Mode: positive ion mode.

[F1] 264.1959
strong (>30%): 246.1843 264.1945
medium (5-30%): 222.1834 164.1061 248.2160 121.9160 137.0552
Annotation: Ion C16H26NO2+, likely [M+H]+ of C16H25NO2; structure open. (p = 0.76). Observed at 44.3 min.
Ranked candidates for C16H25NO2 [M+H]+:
Fawcettimine, CC1CC2CC(=O)C3CCCN4CCCC23C4(O)C1 31%
Lycodoline, CC1CC2CC(=O)C3CCCN4CCCC2(O)C34C1 15%
Annofoline, CC1CC23C4CCCN2CCCC3C(CC4O)C1=O 6%
other 48%

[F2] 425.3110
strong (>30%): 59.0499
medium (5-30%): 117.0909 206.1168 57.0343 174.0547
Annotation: Peaks explained: 117.0909 C6H13O2+, 59.0499 C3H7O+, 57.0343 C3H5O+. PPG (7), CC(O)COC(C)COC(C)COC(C)COC(C)COC(C)COC(C)CO; C21H44O8, [M+H]+. No standard was run. Likely class: Organooxygen compounds. (p = 0.95). Observed at 44.3 min.
Ranked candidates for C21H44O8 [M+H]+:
PPG (7), CC(O)COC(C)COC(C)COC(C)COC(C)COC(C)COC(C)CO 95%
other 5%

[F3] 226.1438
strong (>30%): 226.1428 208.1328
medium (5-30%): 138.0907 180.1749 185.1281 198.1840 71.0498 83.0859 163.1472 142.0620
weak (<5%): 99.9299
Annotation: Ion C12H20NO3+, likely [M+H]+ of C12H19NO3; structure open. (p = 0.92). Observed at 44.4 min.

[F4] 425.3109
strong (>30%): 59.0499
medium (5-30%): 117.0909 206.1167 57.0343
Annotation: Assigned ions: 117.0909 C6H13O2+, 59.0499 C3H7O+, 57.0343 C3H5O+. PPG (7), CC(O)COC(C)COC(C)COC(C)COC(C)COC(C)COC(C)CO; C21H44O8, [M+H]+. No standard was run. Likely class: Organooxygen compounds. (p = 0.95). Observed at 44.3 min.
Ranked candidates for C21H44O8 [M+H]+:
PPG (7), CC(O)COC(C)COC(C)COC(C)COC(C)COC(C)COC(C)CO 95%
other 5%

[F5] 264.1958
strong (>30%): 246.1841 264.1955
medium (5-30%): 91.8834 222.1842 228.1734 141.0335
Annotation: Fragments: 246.1841 C16H24NO+, 228.1734 C16H22N+, 222.1842 C14H24NO+. Ion C16H26NO2+, likely [M+H]+ of C16H25NO2; structure open. (p = 0.87). Observed at 44.4 min.
Ranked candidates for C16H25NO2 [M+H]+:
Fawcettimine, CC1CC2CC(=O)C3CCCN4CCCC23C4(O)C1 28%
Lycodoline, CC1CC2CC(=O)C3CCCN4CCCC2(O)C34C1 11%
CC1CC2CC(O)C3=CCCN4CCCC32C4(O)C1 6%
other 55%

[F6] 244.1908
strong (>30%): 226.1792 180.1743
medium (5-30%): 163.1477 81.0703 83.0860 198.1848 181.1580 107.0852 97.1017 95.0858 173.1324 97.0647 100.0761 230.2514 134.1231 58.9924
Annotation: Peaks explained: 226.1792 C13H24NO2+, 180.1743 C12H22N+, 163.1477 C12H19+. Ion C13H26NO3+, likely [M+H]+ of C13H25NO3; structure open. Likely class: Fatty Acyls. (p = 0.95). Observed at 44.4 min.
Ranked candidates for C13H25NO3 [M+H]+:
13-amino-13-oxotridecanoic acid, NC(=O)CCCCCCCCCCCC(=O)O (in silico) 21%
other 79%

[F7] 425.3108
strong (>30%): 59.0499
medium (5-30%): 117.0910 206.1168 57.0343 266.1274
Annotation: Assigned ions: 117.0910 C6H13O2+, 59.0499 C3H7O+, 57.0343 C3H5O+. PPG (7), CC(O)COC(C)COC(C)COC(C)COC(C)COC(C)COC(C)CO; C21H44O8, [M+H]+. No standard was run. Likely class: Organooxygen compounds. (p = 0.94). Observed at 44.4 min.
Ranked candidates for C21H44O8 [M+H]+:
PPG (7), CC(O)COC(C)COC(C)COC(C)COC(C)COC(C)COC(C)CO 94%
other 6%

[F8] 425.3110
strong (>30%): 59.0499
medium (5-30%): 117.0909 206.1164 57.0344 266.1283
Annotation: Assigned ions: 117.0909 C6H13O2+, 59.0499 C3H7O+, 57.0344 C3H5O+. PPG (7), CC(O)COC(C)COC(C)COC(C)COC(C)COC(C)COC(C)CO; C21H44O8, [M+H]+. No standard was run. Likely class: Organooxygen compounds. (p = 0.94). Observed at 44.4 min.
Ranked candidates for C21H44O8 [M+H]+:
PPG (7), CC(O)COC(C)COC(C)COC(C)COC(C)COC(C)COC(C)CO 94%
other 6%

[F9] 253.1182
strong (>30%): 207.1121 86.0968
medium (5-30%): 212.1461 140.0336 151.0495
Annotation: Main product ions: 207.1121 C11H15N2O2+, 151.0495 C7H7N2O2+, 140.0336 C6H6NO3+, 86.0968 C5H12N+. Ion C12H17N2O4+, likely [M+H]+ of C12H16N2O4; structure open. (p = 0.99). Observed at 44.3 min.
Ranked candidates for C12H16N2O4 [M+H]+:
CCC(C)C(NC(=O)c1ncccc1O)C(=O)O 16%
other 84%

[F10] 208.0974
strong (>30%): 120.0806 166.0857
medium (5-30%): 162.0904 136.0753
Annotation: Losses: C2H2O (ketene) to 166.0857, CH2O2 (formic acid (or H2O + CO)) to 162.0904. Characteristic ions: 120.0806 phenylalanine immonium. [M+H]+ of N-acetylphenylalanine (C11H13NO3); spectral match. CC(=O)NC(Cc1ccccc1)C(=O)O. Class: Carboxylic acids and derivatives. Observed at 44.3 min.

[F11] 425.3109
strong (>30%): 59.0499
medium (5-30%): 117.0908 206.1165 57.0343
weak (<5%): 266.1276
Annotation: PPG (7), CC(O)COC(C)COC(C)COC(C)COC(C)COC(C)COC(C)CO; C21H44O8, [M+H]+. No standard was run. Likely class: Organooxygen compounds. (p = 0.95). Observed at 44.4 min.
Ranked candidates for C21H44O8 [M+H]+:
PPG (7), CC(O)COC(C)COC(C)COC(C)COC(C)COC(C)COC(C)CO 95%
other 5%

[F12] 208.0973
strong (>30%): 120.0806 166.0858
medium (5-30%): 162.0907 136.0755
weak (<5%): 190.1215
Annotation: Fragments: 166.0858 C9H12NO2+, 162.0907 C10H12NO+, 120.0806 C8H10N+. [M+H]+ of N-acetylphenylalanine (C11H13NO3); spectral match. CC(=O)NC(Cc1ccccc1)C(=O)O. Observed at 44.4 min.

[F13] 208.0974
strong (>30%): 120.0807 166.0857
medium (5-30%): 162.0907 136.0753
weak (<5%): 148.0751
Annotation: Assigned ions: 166.0857 C9H12NO2+, 162.0907 C10H12NO+, 120.0807 C8H10N+. N-acetylphenylalanine, C11H13NO3, [M+H]+, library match (level 2). SMILES CC(=O)NC(Cc1ccccc1)C(=O)O. Belongs to Organic acids and derivatives / Carboxylic acids and derivatives. Observed at 44.3 min.

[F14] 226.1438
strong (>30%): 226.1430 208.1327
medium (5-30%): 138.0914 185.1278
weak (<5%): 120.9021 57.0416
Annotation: Main product ions: 208.1327 C12H18NO2+, 138.0914 C8H12NO+. Ion C12H20NO3+, likely [M+H]+ of C12H19NO3; structure open. (p = 0.90). Observed at 44.2 min.

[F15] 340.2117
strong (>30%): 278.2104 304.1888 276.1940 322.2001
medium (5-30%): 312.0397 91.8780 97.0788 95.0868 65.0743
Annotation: Main product ions: 322.2001 C18H28NO4+, 304.1888 C18H26NO3+, 278.2104 C17H28NO2+, 276.1940 C17H26NO2+. Ion C18H30NO5+, likely [M+H]+ of C18H29NO5; structure open. (p = 0.96). Observed at 44.4 min.

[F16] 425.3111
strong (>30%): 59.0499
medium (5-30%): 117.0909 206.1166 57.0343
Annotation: Main product ions: 117.0909 C6H13O2+, 59.0499 C3H7O+, 57.0343 C3H5O+. PPG (7), CC(O)COC(C)COC(C)COC(C)COC(C)COC(C)COC(C)CO; C21H44O8, [M+H]+. No standard was run. Likely class: Organooxygen compounds. (p = 0.95). Observed at 44.3 min.
Ranked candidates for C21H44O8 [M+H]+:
PPG (7), CC(O)COC(C)COC(C)COC(C)COC(C)COC(C)COC(C)CO 95%
other 5%

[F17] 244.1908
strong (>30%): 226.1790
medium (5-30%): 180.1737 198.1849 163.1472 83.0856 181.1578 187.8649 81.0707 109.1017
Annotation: Assigned ions: 226.1790 C13H24NO2+, 198.1849 C12H24NO+, 180.1737 C12H22N+, 163.1472 C12H19+. Ion C13H26NO3+, likely [M+H]+ of C13H25NO3; structure open. Likely class: Fatty Acyls. (p = 0.94). Observed at 44.4 min.
Ranked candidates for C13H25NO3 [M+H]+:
13-amino-13-oxotridecanoic acid, NC(=O)CCCCCCCCCCCC(=O)O (in silico) 21%
other 79%

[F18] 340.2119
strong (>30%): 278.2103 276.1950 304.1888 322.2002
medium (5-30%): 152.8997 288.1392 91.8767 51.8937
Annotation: Fragment formulas: 322.2002 C18H28NO4+, 304.1888 C18H26NO3+, 278.2103 C17H28NO2+, 276.1950 C17H26NO2+. Ion C18H30NO5+, likely [M+H]+ of C18H29NO5; structure open. (p = 0.96). Observed at 44.4 min.

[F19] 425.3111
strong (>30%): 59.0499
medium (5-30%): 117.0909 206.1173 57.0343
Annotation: Fragments: 117.0909 C6H13O2+, 59.0499 C3H7O+, 57.0343 C3H5O+. PPG (7), CC(O)COC(C)COC(C)COC(C)COC(C)COC(C)COC(C)CO; C21H44O8, [M+H]+. No standard was run. Likely class: Organooxygen compounds. (p = 0.96). Observed at 44.3 min.
Ranked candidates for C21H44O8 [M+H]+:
PPG (7), CC(O)COC(C)COC(C)COC(C)COC(C)COC(C)COC(C)CO 96%
other 4%

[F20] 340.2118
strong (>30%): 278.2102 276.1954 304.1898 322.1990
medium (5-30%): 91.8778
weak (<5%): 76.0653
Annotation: Composition C18H30NO5+; not identified further. (p = 1.00). Observed at 44.4 min.

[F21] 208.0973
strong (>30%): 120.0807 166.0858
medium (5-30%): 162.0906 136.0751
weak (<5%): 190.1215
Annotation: Peaks explained: 166.0858 C9H12NO2+, 162.0906 C10H12NO+, 120.0807 C8H10N+. Neutral formula C11H13NO3 ([M+H]+); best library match N-acetylphenylalanine, SMILES CC(=O)NC(Cc1ccccc1)C(=O)O. Observed at 44.4 min.

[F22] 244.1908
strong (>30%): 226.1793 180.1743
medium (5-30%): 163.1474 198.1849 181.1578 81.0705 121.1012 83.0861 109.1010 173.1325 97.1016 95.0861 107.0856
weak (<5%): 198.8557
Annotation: Fragment formulas: 226.1793 C13H24NO2+, 180.1743 C12H22N+, 163.1474 C12H19+. Ion C13H26NO3+, likely [M+H]+ of C13H25NO3; structure open. Likely class: Fatty Acyls. (p = 0.96). Observed at 44.4 min.
Ranked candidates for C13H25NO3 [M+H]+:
13-amino-13-oxotridecanoic acid, NC(=O)CCCCCCCCCCCC(=O)O (in silico) 21%
other 79%

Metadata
Organism or sample type: Streptomyces coelicolor
Mass spectrometer: Diones UltiMate 3000
Preparation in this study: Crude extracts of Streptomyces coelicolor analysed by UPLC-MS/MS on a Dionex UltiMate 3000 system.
Project: Streptomyces data August 2019
MassIVE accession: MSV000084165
